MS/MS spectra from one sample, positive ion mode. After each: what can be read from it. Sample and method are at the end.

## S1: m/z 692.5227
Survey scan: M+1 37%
86.0970 / 5 C5H12N+
184.0734 / 100 C5H15NO4P+
Annotation?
PC 29:0, C37H74NO8P, [M+H]+; phosphatidylcholine by its class-specific fragments. Eluted at 17.1 min. Energy setting: 30.

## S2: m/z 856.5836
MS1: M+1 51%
86.0970 / 9 C5H12N+
184.0734 / 100 C5H15NO4P+
Best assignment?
phosphatidylcholine; PC 42:9; C50H82NO8P; [M+H]+. Eluted at 17.1 min. Energy setting: 30.

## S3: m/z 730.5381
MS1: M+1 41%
86.0970 / 6 C5H12N+
184.0733 / 100 C5H15NO4P+
Best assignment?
Lipid: PC 32:2 (C40H76NO8P, [M+H]+). Eluted at 17.2 min. Energy setting: 30.

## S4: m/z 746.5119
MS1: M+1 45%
67.0550 / 38 C5H7+
79.0549 / 35 C6H7+
81.0705 / 30 C6H9+
91.0548 / 31 C7H7+
93.0704 / 38 C7H9+
95.0861 / 27 C7H11+
105.0703 / 22 C8H9+
107.0860 / 22 C8H11+
117.0702 / 13 C9H9+
119.0858 / 23 C9H11+
121.1014 / 14 C9H13+
131.0857 / 19 C10H11+
133.1013 / 17 C10H13+
145.1013 / 12 C11H13+
184.0734 / 29 C5H15NO4P+
264.2686 / 34 C18H34N+
362.2454 / 100 C18H37NO4P+
385.2736 / 75 C25H37O3+
What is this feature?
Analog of PE O-40:8; mass difference -28.0313, -C2H4. Formula C43H72NO7P, [M+H]+. Suggests C2H4 fewer (chain two carbons shorter). The formula is firmer than the structure. Eluted at 17.2 min. Energy setting: 30.

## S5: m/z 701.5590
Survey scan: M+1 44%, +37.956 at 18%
86.0970 / 5 C5H12N+
184.0734 / 100 C5H15NO4P+
What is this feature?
Lipid: SM 34:2;O2 (C39H77N2O6P, [M+H]+). Eluted at 17.2 min. Energy setting: 30.

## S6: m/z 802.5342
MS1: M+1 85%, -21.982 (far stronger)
57.0707 / 5 C4H9+
71.0737 / 5
81.0705 / 5 C6H9+
86.0970 / 52 C5H12N+
95.0861 / 5 C7H11+
146.9818 / 100 C2H5NaO4P+
184.0734 / 56
313.2739 / 9 C19H37O3+
487.2216 / 5 C25H37NaO6P+
597.4883 / 6
619.4698 / 63
Which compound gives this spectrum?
Lipid PC 36:5 (C44H78NO8P, [M+Na]+); chains and positions are not fixed. Eluted at 17.2 min. Energy setting: 30.

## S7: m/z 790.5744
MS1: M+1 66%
86.0970 / 10 C5H12N+
146.9817 / 7
184.0733 / 100 C5H15NO4P+
Which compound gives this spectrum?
Lipid PC O-38:7 (C46H80NO7P, [M+H]+); chains and positions are not fixed. Eluted at 17.2 min. Energy setting: 30.

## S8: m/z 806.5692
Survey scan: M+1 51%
86.0970 / 7 C5H12N+
184.0733 / 100 C5H15NO4P+
Which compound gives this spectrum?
Lipid PC 38:6 (C46H80NO8P, [M+H]+); chains and positions are not fixed. Eluted at 17.3 min. Energy setting: 30.

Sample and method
Source: Homo sapiens
Instrument: Thermo Q Exactive Orbitrap
Run details: material: pancreatic cancer cells; strain: MiaPaCa-2; extract: methanol/MTBE/water lipid extraction (upper MTBE phase); chromatography: Reversed phase; Cadenza CD-C18 HPLC column (3.0 μm) 2.0 mm i.d. x 150 mm length (Imtakt, CD025)
Project: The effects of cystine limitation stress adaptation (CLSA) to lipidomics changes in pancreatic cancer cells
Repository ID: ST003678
